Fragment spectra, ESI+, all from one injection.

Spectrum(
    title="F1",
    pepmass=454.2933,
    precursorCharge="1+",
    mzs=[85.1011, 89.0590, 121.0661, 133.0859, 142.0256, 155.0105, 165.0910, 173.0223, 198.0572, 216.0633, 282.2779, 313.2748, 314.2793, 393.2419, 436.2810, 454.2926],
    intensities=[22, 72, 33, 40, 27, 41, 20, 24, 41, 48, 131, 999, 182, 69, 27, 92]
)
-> Lipid: LPE 16:0 (C21H44NO7P, [M+H]+). It comes off at 4.3 min.
Peak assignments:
- 89.0590 C4H9O2+
- 155.0105 C3H8O5P+
- 216.0633 C5H15NO6P+
- 282.2779 C18H36NO+
- 454.2926 C21H45NO7P+ precursor

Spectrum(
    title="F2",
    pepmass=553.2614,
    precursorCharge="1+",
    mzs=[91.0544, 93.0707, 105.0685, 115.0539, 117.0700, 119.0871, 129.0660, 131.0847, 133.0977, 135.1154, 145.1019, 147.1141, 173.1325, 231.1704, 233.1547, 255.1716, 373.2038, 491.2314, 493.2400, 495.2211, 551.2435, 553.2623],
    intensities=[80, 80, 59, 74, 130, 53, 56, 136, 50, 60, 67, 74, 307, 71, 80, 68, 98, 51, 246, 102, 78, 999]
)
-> Composition C26H42NaO11+; not identified further. Estimated probability 0.96. It comes off at 3.4 min.
Peak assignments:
- 91.0544 C7H7+
- 115.0539 C9H7+
- 117.0700 C9H9+
- 131.0847 C10H11+
- 173.1325 C13H17+
- 231.1704 C14H24NaO+
- 255.1716 C16H24NaO+
- 373.2038 C15H33O10+
- 493.2400 C24H38NaO9+ (loss of C2H4O2)
- 553.2623 C26H42NaO11+ precursor

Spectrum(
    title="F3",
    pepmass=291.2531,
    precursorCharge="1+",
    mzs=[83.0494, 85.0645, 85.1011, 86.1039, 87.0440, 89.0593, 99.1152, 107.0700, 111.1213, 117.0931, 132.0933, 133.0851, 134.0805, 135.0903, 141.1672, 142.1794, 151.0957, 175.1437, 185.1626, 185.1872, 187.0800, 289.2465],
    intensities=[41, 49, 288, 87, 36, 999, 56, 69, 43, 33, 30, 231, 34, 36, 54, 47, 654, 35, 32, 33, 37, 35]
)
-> C16H35O4+; most likely C16H34O4 as [M+H]+. No structure assigned. Likely class: Organooxygen compounds. Estimated probability 0.96. It comes off at 4.2 min.
Peak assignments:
- 83.0494 C5H7O+
- 85.0645 C5H9O+
- 85.1011 C6H13+
- 107.0700 C4H11O3+
- 151.0957 C6H15O4+
Ranked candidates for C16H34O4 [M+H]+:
- 0.30 2-[2-(2-decoxyethoxy)ethoxy]ethanol, CCCCCCCCCCOCCOCCOCCO
- 0.16 2-[2-[2-(8-methylnonoxy)ethoxy]ethoxy]ethanol, CC(C)CCCCCCCOCCOCCOCCO
- 0.06 2-[2-[2-(7-methylnonoxy)ethoxy]ethoxy]ethanol, CCC(C)CCCCCCOCCOCCOCCO
- 0.06 2-[2-[2-(3-methylnonoxy)ethoxy]ethoxy]ethanol, CCCCCCC(C)CCOCCOCCOCCO
- 0.42 other

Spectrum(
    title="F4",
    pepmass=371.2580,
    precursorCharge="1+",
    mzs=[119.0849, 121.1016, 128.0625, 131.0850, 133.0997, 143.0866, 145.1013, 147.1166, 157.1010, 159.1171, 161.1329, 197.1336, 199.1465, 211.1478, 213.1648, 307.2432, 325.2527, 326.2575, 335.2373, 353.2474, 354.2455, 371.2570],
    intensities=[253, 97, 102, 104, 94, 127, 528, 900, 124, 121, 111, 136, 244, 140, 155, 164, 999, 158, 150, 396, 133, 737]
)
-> Composition C24H35O3+; not identified further. Estimated probability 1.00. It comes off at 3.6 min.
Peak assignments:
- 119.0849 C9H11+
- 121.1016 C9H13+
- 128.0625 C10H8+•
- 131.0850 C10H11+
- 145.1013 C11H13+
- 147.1166 C11H15+
- 157.1010 C12H13+
- 159.1171 C12H15+
- 161.1329 C12H17+
- 199.1465 C15H19+
- 211.1478 C16H19+
- 325.2527 C23H33O+ (loss of CH2O2)
- 335.2373 C24H31O+ (loss of 2 H2O)
- 353.2474 C24H33O2+ (loss of H2O)
- 371.2570 C24H35O3+ precursor

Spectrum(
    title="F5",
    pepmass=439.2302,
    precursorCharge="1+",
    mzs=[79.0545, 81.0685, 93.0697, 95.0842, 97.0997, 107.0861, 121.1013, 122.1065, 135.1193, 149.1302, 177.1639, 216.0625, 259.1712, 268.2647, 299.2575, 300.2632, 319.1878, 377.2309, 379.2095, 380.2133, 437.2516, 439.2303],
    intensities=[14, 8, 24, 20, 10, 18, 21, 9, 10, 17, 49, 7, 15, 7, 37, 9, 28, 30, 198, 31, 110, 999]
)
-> C21H36NaO8+; most likely C21H36O8 as [M+Na]+. No structure assigned. Estimated probability 0.97. It comes off at 3.9 min.
Peak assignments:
- 79.0545 C6H7+
- 93.0697 C7H9+
- 107.0861 C8H11+
- 121.1013 C9H13+
- 177.1639 C13H21+
- 299.2575 C18H35O3+
- 377.2309 C20H34NaO5+ (loss of CH2O3)
- 439.2303 C21H36NaO8+ precursor

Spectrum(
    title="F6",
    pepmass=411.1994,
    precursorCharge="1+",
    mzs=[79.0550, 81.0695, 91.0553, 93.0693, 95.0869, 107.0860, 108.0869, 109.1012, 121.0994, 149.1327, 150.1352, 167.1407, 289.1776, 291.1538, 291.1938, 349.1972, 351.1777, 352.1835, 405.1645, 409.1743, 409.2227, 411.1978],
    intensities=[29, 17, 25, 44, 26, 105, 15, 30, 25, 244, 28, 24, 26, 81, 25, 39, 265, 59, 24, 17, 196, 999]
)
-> C19H32NaO8+; most likely C19H32O8 as [M+Na]+. No structure assigned. Likely class: Carboxylic acids and derivatives. Estimated probability 0.96. It comes off at 3.5 min.
Peak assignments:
- 79.0550 C6H7+
- 81.0695 C6H9+
- 93.0693 C7H9+
- 107.0860 C8H11+
- 109.1012 C8H13+
- 149.1327 C11H17+
- 167.1407 C9H20NaO+
- 349.1972 C18H30NaO5+ (loss of CH2O3)
- 351.1777 C17H28NaO6+ (loss of C2H4O2)
- 411.1978 C19H32NaO8+ precursor

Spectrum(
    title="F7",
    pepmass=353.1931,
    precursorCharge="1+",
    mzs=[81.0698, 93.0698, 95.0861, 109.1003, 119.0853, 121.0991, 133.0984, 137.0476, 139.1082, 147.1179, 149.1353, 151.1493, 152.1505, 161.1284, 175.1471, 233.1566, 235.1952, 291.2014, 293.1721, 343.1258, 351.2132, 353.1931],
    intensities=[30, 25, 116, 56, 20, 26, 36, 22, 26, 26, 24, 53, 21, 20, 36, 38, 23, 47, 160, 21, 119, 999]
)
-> Composition C17H30NaO6+; not identified further. Estimated probability 0.95. It comes off at 3.9 min.
Peak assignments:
- 81.0698 C6H9+
- 93.0698 C7H9+
- 95.0861 C7H11+
- 109.1003 C8H13+
- 119.0853 C9H11+
- 139.1082 C7H16NaO+
- 175.1471 C13H19+
- 293.1721 C15H26NaO4+ (loss of C2H4O2)
- 353.1931 C17H30NaO6+ precursor

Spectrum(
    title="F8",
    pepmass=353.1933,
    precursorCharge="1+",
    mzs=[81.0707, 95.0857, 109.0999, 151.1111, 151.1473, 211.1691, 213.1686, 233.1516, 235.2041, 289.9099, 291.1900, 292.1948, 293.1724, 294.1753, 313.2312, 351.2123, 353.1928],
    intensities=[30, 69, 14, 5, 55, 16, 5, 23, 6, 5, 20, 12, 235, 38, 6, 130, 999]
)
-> C17H30NaO6+; most likely C17H30O6 as [M+Na]+. No structure assigned. Estimated probability 1.00. It comes off at 3.9 min.
Peak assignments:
- 95.0857 C7H11+
- 109.0999 C8H13+
- 151.1473 C11H19+
- 211.1691 C13H23O2+
- 233.1516 C13H22NaO2+
- 293.1724 C15H26NaO4+ (loss of C2H4O2)
- 353.1928 C17H30NaO6+ precursor
Ranked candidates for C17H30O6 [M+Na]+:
- 0.11 (3,7-diacetyloxy-2,8-dimethylnonan-5-yl) acetate, CC(=O)OC(CC(OC(C)=O)C(C)C)CC(OC(C)=O)C(C)C
- 0.11 2,2-bis(acetyloxymethyl)nonyl acetate, CCCCCCCC(COC(C)=O)(COC(C)=O)COC(C)=O
- 0.78 other

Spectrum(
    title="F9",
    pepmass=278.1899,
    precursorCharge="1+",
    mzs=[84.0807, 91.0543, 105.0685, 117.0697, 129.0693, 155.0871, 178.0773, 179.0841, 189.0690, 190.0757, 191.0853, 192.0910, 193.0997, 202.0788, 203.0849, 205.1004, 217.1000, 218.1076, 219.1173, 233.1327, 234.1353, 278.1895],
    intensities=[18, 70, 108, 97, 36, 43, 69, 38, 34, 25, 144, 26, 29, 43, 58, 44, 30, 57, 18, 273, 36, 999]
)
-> Composition C20H24N+; not identified further. Estimated probability 1.00. It comes off at 3.2 min.
Peak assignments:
- 84.0807 C5H10N+
- 91.0543 C7H7+
- 117.0697 C9H9+
- 129.0693 C10H9+
- 178.0773 C14H10+•
- 179.0841 C14H11+ (loss of C6H13N)
- 191.0853 C15H11+ (loss of C5H13N)
- 193.0997 C15H13+ (loss of C5H11N)
- 205.1004 C16H13+ (loss of C4H11N)
- 218.1076 C17H14+•
- 219.1173 C17H15+ (loss of C3H9N)
- 233.1327 C18H17+ (loss of C2H7N)
- 278.1895 C20H24N+ precursor

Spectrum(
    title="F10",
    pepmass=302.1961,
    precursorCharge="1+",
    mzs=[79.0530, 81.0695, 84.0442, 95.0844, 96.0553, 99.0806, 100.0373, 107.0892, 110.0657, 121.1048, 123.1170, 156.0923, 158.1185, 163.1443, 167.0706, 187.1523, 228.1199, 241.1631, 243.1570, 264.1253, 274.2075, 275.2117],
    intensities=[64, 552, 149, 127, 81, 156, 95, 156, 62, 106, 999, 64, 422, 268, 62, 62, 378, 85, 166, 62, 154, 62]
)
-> Composition C15H28NO5+; not identified further. Estimated probability 0.91. It comes off at 3.4 min.
Peak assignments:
- 81.0695 C6H9+
- 84.0442 C4H6NO+
- 95.0844 C7H11+
- 99.0806 C6H11O+
- 123.1170 C9H15+

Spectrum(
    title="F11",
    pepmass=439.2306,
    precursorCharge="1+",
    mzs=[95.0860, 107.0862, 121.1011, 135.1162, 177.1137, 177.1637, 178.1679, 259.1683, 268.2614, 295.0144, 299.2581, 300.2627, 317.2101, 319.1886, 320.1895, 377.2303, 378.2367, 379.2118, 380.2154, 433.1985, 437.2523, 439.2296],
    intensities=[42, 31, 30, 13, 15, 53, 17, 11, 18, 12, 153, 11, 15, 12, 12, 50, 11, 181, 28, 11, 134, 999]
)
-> C21H36NaO8+; most likely C21H36O8 as [M+Na]+. No structure assigned. Estimated probability 0.97. It comes off at 3.9 min.
Peak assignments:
- 95.0860 C7H11+
- 121.1011 C9H13+
- 135.1162 C10H15+
- 177.1637 C13H21+
- 299.2581 C18H35O3+
- 317.2101 C20H29O3+
- 377.2303 C20H34NaO5+ (loss of CH2O3)
- 379.2118 C21H31O6+ (loss of H5NaO2)
- 439.2296 C21H36NaO8+ precursor

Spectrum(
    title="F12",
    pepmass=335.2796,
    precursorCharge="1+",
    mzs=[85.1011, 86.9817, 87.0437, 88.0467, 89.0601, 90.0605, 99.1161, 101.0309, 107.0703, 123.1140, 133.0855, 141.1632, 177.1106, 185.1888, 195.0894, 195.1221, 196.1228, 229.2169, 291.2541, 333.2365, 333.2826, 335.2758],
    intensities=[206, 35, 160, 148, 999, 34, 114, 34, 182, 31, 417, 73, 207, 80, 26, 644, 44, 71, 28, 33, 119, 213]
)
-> Composition C18H39O5+; not identified further. Estimated probability 1.00. It comes off at 4.2 min.
Peak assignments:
- 85.1011 C6H13+
- 87.0437 C4H7O2+
- 99.1161 C7H15+
- 107.0703 C4H11O3+
- 141.1632 C10H21+
- 185.1888 C12H25O+
- 195.1221 C8H19O5+
- 335.2758 C18H39O5+ precursor

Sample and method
Organism or sample type: Homo sapiens
Instrument: maXis
Extract: 90% ethanol
Material: feces (swab extract)
Method: RP C18 LC-MS/MS positive, maXis qTOF
Project: AMG 500 antibiotics 09222016
Tags: Fecal, American Gut, antibiotic
Accession: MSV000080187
